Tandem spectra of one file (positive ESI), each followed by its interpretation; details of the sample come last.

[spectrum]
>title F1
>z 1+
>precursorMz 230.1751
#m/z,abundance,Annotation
55.055,15,C4H7+
70.065,55,C4H8N+
71.069,5,
72.081,8,C4H10N+
83.049,8,C5H7O+
86.096,6,C5H12N+
95.086,11,C7H11+
100.076,45,C5H10NO+
101.060,29,C5H9O2+
112.076,4,C6H10NO+
130.123,34,C7H16NO+
155.118,18,
168.138,23,C10H18NO+
172.039,9,
186.149,19,C10H20NO2+
190.050,8,
194.154,6,C12H20NO+
212.164,100,C12H22NO2+
230.175,75,C12H24NO3+ precursor
Interpretation: Ion formula C12H24NO3+; adduct and structure open. Estimated probability 1.00. Retention 2.6 min.

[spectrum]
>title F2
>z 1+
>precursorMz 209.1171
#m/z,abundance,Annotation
69.070,18,C5H9+
71.049,21,C4H7O+
79.054,21,C6H7+
91.054,10,C7H7+
93.070,25,C7H9+
105.070,18,C8H9+
107.049,13,C7H7O+
107.085,36,C8H11+
119.085,8,C9H11+
121.065,38,C8H9O+
121.101,28,C9H13+
125.060,10,C7H9O2+
131.085,97,C10H11+
132.089,5,
135.117,5,C10H15+
145.101,48,C11H13+
147.080,6,C10H11O+
147.117,6,C11H15+
149.060,7,C9H9O2+
149.096,100,C10H13O+
153.055,18,C8H9O3+
163.112,47,C11H15O+
165.091,6,C10H13O2+
167.070,9,C9H11O3+
167.107,6,C10H15O2+
173.096,6,C12H13O+
191.107,57,C12H15O2+
209.117,92,C12H17O3+ precursor
Interpretation: Ion formula C12H17O3+; adduct and structure open. Estimated probability 1.00. Retention 2.5 min.

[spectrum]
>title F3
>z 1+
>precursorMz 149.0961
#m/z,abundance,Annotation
55.018,7,C3H3O+
55.055,2,C4H7+
67.055,3,C5H7+
79.054,20,C6H7+
81.070,5,C6H9+
91.054,15,C7H7+
93.070,30,C7H9+
94.073,2,
95.049,2,C6H7O+
103.054,2,C8H7+
105.070,25,C8H9+
107.049,10,C7H7O+
107.086,40,C8H11+
107.951,2,
108.089,2,
119.086,2,C9H11+
121.065,10,C8H9O+
121.101,15,C9H13+
125.961,2,
129.070,2,
130.966,2,
131.049,2,
131.086,26,C10H11+
132.089,3,
149.096,100,C10H13O+ precursor
Interpretation: Ion formula C10H13O+; adduct and structure open. May be an in-source fragment. Estimated probability 1.00. Retention 2.6 min.

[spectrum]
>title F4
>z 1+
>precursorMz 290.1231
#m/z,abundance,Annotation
55.055,5,C4H7+
58.066,7,C3H8N+
60.045,6,C2H6NO+
69.034,41,C4H5O+
82.065,5,C5H8N+
83.049,38,C5H7O+
84.044,6,C4H6NO+
85.028,43,C4H5O2+
86.060,7,C4H8NO+
98.060,14,C5H8NO+
99.044,10,C5H7O2+
100.076,7,C5H10NO+
109.028,6,C6H5O2+
110.060,12,C6H8NO+
111.044,47,C6H7O2+
126.055,13,C6H8NO2+
127.039,14,C6H7O3+
128.071,25,C6H10NO2+
129.055,26,C6H9O3+
144.066,40,C6H10NO3+
145.050,18,C6H9O4+
146.081,17,C6H12NO3+
170.081,4,C8H12NO3+
188.091,5,C8H14NO4+
212.092,17,C10H14NO4+
254.102,8,C12H16NO5+
272.112,32,C12H18NO6+
290.123,100,C12H20NO7+ precursor
Interpretation: Ion formula C12H20NO7+; adduct and structure open. Estimated probability 0.99. Retention 2.6 min.

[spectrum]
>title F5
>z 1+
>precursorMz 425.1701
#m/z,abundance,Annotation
70.065,63,C4H8N+
72.081,100,C4H10N+
84.081,20,C5H10N+
86.097,22,C5H12N+
110.071,5,
116.071,7,C5H10NO2+
130.086,4,C6H12NO2+
136.076,6,C8H10NO+
183.148,4,
187.038,82,C11H7O3+
201.122,5,C9H17N2O3+
202.107,4,C9H16NO4+
211.145,5,
213.122,4,
242.045,31,C13H8NO4+
251.071,4,C16H11O3+
277.050,20,C17H9O4+
282.088,5,
284.091,6,C16H14NO4+
309.075,74,C18H13O5+
408.143,65,C23H22NO6+
425.171,64,C23H25N2O6+ precursor
Interpretation: Ion formula C23H25N2O6+; adduct and structure open. Estimated probability 0.96. Retention 2.5 min.

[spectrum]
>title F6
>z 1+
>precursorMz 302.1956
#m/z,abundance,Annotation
55.055,7,C4H7+
70.065,2,C4H8N+
81.070,2,C6H9+
83.049,5,C5H7O+
84.081,7,C5H10N+
86.097,8,C5H12N+
93.070,2,C7H9+
100.076,11,C5H10NO+
101.060,14,C5H9O2+
112.076,52,C6H10NO+
121.101,3,C9H13+
140.071,43,C7H10NO2+
149.096,5,C10H13O+
166.123,7,C10H16NO+
184.133,16,C10H18NO2+
202.144,4,C10H20NO3+
238.180,6,C14H24NO2+
248.164,2,C15H22NO2+
266.175,32,C15H24NO3+
267.178,3,
302.196,100,C15H28NO5+ precursor
Interpretation: C15H28NO5+; most likely C15H27NO5 as [M+H]+. No structure assigned. Estimated probability 0.91. Retention 2.6 min.

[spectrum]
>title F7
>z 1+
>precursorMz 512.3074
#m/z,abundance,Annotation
70.065,90,C4H8N+
72.081,38,C4H10N+
86.096,12,C5H12N+
169.134,10,C9H17N2O+
183.149,35,C10H19N2O+
197.128,6,C10H17N2O2+
203.102,100,C8H15N2O4+
211.144,54,C11H19N2O2+
310.212,18,C16H28N3O3+
512.310,9,C24H42N5O7+ precursor
Interpretation: C24H42N5O7+; most likely C24H41N5O7 as [M+H]+. No structure assigned. Likely class: Polypeptides. Estimated probability 1.00. Retention 2.6 min.
Candidates for C24H41N5O7 [M+H]+, with the chance of each: CC(C)CC(N)C(=O)N1CCCC1C(=O)NC(C(=O)N1CCCC1C(=O)NC(CO)C(=O)O)C(C)C (in silico), p=0.12 | other, p=0.88

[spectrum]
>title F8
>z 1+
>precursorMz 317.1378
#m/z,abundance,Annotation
123.044,100,C7H7O2+
125.060,5,C7H9O2+
133.065,5,C9H9O+
137.060,12,C8H9O2+
149.060,26,C9H9O2+
151.075,6,C9H11O2+
158.118,9,
161.060,4,C10H9O2+
163.075,19,C10H11O2+
175.075,72,C11H11O2+
176.079,5,
189.091,6,C12H13O2+
258.170,7,
271.107,8,
299.127,30,C18H19O4+
Interpretation: Ion formula C18H21O5+; adduct and structure open. Estimated probability 1.00. Retention 2.5 min.

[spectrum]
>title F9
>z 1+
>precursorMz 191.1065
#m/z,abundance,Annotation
91.054,9,C7H7+
105.070,9,C8H9+
107.086,6,C8H11+
117.070,9,C9H9+
119.085,6,C9H11+
121.101,4,C9H13+
129.070,5,C10H9+
131.086,100,C10H11+
132.089,4,
145.101,55,C11H13+
146.060,7,
147.080,6,C10H11O+
149.096,16,C10H13O+
163.075,12,C10H11O2+
163.112,7,C11H15O+
173.096,17,C12H13O+
191.107,72,C12H15O2+ precursor
Interpretation: Ion formula C12H15O2+; adduct and structure open. May be an in-source fragment. Estimated probability 1.00. Retention 2.5 min.

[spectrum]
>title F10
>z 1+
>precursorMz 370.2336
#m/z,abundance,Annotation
95.060,7,C5H7N2+
110.071,56,C5H8N3+
112.087,5,C5H10N3+
156.077,21,C6H10N3O2+
324.228,24,C17H30N3O3+
370.234,100,C18H32N3O5+ precursor
Interpretation: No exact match. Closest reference: a known compound, CCCCCCCCCCCC(=O)NC(Cc1c[nH]cn1)C(=O)O ([M+H]+ 338.2438), shifted by +31.9898 (+O2). Likely C18H31N3O5, observed as [M+H]+. Most simply two more oxygens, position undetermined. The scaffold is a hypothesis. Retention 2.6 min.

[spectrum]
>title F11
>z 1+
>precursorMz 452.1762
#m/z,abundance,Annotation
69.034,18,C4H5O+
70.065,5,C4H8N+
83.049,11,C5H7O+
84.044,8,C4H6NO+
85.029,12,C4H5O2+
86.096,5,C5H12N+
98.060,4,C5H8NO+
99.044,5,C5H7O2+
110.060,8,C6H8NO+
111.044,30,C6H7O2+
126.055,7,C6H8NO2+
127.039,7,C6H7O3+
128.071,16,C6H10NO2+
129.054,12,C6H9O3+
130.050,16,C5H8NO3+
143.028,6,
144.066,27,C6H10NO3+
145.049,9,C6H9O4+
146.081,8,C6H12NO3+
168.065,4,C8H10NO3+
189.033,35,
212.092,14,C10H14NO4+
254.101,6,C12H16NO5+
272.113,33,C12H18NO6+
290.123,100,C12H20NO7+
291.126,5,
434.165,11,C18H28NO11+
452.174,8,C18H30NO12+ precursor
Interpretation: Ion formula C18H30NO12+; adduct and structure open. Estimated probability 0.99. Retention 2.6 min.

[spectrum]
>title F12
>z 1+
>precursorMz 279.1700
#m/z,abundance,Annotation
69.070,6,C5H9+
72.081,13,C4H10N+
86.096,100,C5H12N+
114.091,47,C6H12NO+
120.081,7,C8H10N+
121.065,7,C8H9O+
131.118,41,C6H15N2O+
149.060,5,C9H9O2+
166.086,6,C9H12NO2+
220.133,11,C13H18NO2+
237.160,5,C13H21N2O2+
279.170,14,C15H23N2O3+ precursor
Interpretation: C15H23N2O3+; most likely C15H22N2O3 as [M+H]+. No structure assigned. Likely class: Carboxylic acids and derivatives. Estimated probability 0.92. Retention 2.6 min.
Candidates for C15H22N2O3 [M+H]+, with the chance of each: H-Ile-Phe, CCC(C)C(N)C(=O)NC(Cc1ccccc1)C(=O)O, p=0.16 | H-Leu-Phe-OH, CC(C)CC(N)C(=O)NC(Cc1ccccc1)C(=O)O, p=0.12 | other, p=0.72

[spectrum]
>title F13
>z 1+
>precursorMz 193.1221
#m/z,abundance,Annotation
91.054,11,C7H7+
105.070,9,C8H9+
131.086,9,C10H11+
133.101,100,C10H13+
134.104,5,
147.117,11,C11H15+
175.112,9,C12H15O+
193.122,19,C12H17O2+ precursor
Interpretation: Ion formula C12H17O2+; adduct and structure open. Estimated probability 1.00. Retention 2.5 min.

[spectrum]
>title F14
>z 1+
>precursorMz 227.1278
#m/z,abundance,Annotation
67.055,11,C5H7+
71.049,13,C4H7O+
79.054,9,C6H7+
85.065,100,C5H9O+
91.054,5,
93.070,8,C7H9+
99.080,4,
105.070,8,C8H9+
107.049,5,
107.085,14,
111.044,12,C6H7O2+
119.086,14,C9H11+
121.065,10,
121.101,15,
125.060,7,C7H9O2+
131.085,49,C10H11+
135.117,6,
137.096,5,C9H13O+
145.101,26,C11H13+
147.080,5,C10H11O+
149.096,59,C10H13O+
163.112,28,C11H15O+
165.091,11,C10H13O2+
167.107,37,C10H15O2+
173.096,8,C12H13O+
191.107,66,C12H15O2+
209.117,54,C12H17O3+
227.128,21,C12H19O4+ precursor
Interpretation: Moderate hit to 12-hydroxyjasmonic acid, O=C(O)CC1CCC(=O)C1CC=CCCO; C12H18O4 as [M+H]+. The formula is firmer than the structure. (Lipids and lipid-like molecules > Fatty Acyls). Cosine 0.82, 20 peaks. Retention 2.6 min.

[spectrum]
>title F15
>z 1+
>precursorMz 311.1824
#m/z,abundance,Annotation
70.065,4,C4H8N+
81.070,1,C6H9+
84.081,1,C5H10N+
86.096,2,C5H12N+
95.060,3,C5H7N2+
107.049,1,C7H7O+
110.071,4,C5H8N3+
116.070,1,C5H10NO2+
130.065,2,C9H8N+
152.056,1,C5H6N5O+
152.070,1,C8H10NO2+
198.074,1,
213.123,2,C10H17N2O3+
223.094,2,C8H11N6O2+
251.176,3,
263.162,10,C12H19N6O+
264.167,1,
265.179,1,
266.186,7,C12H22N6O+•
293.139,1,
293.172,16,C13H21N6O2+
294.174,1,
311.183,100,C13H23N6O3+ precursor
Interpretation: Formula C13H22N6O3 ([M+H]+), rings plus double bonds: 6. No structure assigned. Retention 2.6 min.

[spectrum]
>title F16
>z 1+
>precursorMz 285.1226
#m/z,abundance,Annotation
55.018,5,C3H3O+
70.065,83,C4H8N+
114.055,100,C5H8NO2+
116.070,5,C5H10NO2+
130.065,39,C9H8N+
144.081,49,C10H10N+
160.076,5,C10H10NO+
165.018,5,
170.060,93,C11H8NO+
171.064,4,
172.076,20,C11H10NO+
183.029,8,
239.117,5,C15H15N2O+
257.128,8,C15H17N2O2+
285.123,29,C16H17N2O3+ precursor
Interpretation: Ion formula C16H17N2O3+; adduct and structure open. Likely class: Carboxylic acids and derivatives. Estimated probability 0.99. Retention 2.5 min.

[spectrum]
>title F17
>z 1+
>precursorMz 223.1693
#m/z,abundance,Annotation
67.055,13,C5H7+
69.070,5,C5H9+
81.070,47,C6H9+
83.086,4,C6H11+
93.070,11,C7H9+
95.086,100,C7H11+
107.086,40,C8H11+
109.101,37,C8H13+
121.101,12,C9H13+
123.117,27,C9H15+
161.132,5,C12H17+
163.148,38,C12H19+
177.164,7,C13H21+
187.148,9,C14H19+
205.159,14,C14H21O+
223.170,32,C14H23O2+ precursor
Interpretation: Ion formula C14H23O2+; adduct and structure open. Estimated probability 1.00. Retention 2.6 min.

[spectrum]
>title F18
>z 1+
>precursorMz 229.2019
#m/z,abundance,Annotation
70.065,4,C4H8N+
112.112,6,C7H14N+
113.071,17,C5H9N2O+
155.118,78,C8H15N2O+
212.176,17,C11H22N3O+
229.202,100,C11H25N4O+ precursor
Interpretation: C11H25N4O+; most likely C11H24N4O as [M+H]+. No structure assigned. Estimated probability 0.92. Retention 2.5 min.
Candidates for C11H24N4O [M+H]+, with the chance of each: NCCCNCCCCN1CCCNC1=O (in silico), p=0.15 | N-(3-aminopropyl)-N'-(3-isocyanatopropyl)butane-1,4-diamine, NCCCNCCCCNCCCN=C=O, p=0.03 | other, p=0.82

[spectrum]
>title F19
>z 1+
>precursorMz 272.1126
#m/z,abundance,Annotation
55.055,10,C4H7+
58.066,9,C3H8N+
69.034,88,C4H5O+
70.065,12,C4H8N+
72.081,14,C4H10N+
82.065,9,C5H8N+
83.049,81,C5H7O+
85.029,23,C4H5O2+
86.060,9,C4H8NO+
98.060,18,C5H8NO+
99.044,11,C5H7O2+
105.070,9,C8H9+
109.028,13,C6H5O2+
110.060,24,C6H8NO+
111.044,98,C6H7O2+
126.055,20,C6H8NO2+
127.039,13,C6H7O3+
128.071,36,C6H10NO2+
129.055,40,C6H9O3+
144.066,42,C6H10NO3+
145.050,10,C6H9O4+
145.101,5,C11H13+
212.092,18,C10H14NO4+
225.164,9,
243.174,5,
253.159,10,
254.103,17,C12H16NO5+
272.113,100,C12H18NO6+ precursor
Interpretation: Ion formula C12H18NO6+; adduct and structure open. Estimated probability 0.98. Retention 2.6 min.

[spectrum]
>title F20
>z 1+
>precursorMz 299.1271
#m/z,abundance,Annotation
110.071,7,
123.044,100,C7H7O2+
133.065,5,C9H9O+
137.060,12,C8H9O2+
149.060,25,C9H9O2+
151.075,7,C9H11O2+
163.075,16,C10H11O2+
175.075,46,C11H11O2+
189.091,6,C12H13O2+
299.127,89,C18H19O4+ precursor
Interpretation: Ion formula C18H19O4+; adduct and structure open. Estimated probability 1.00. Retention 2.5 min.

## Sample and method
Species: Homo sapiens
Mass spectrometer: Q Exactive
Preparation in this study: Fecal samples resuspended in 5 or 50 percent ACN or MeOH; Q Exactive LC-MS/MS.
Sample: material: feces; extract: 5% acetonitrile
Project: Fecal characterization test dataset
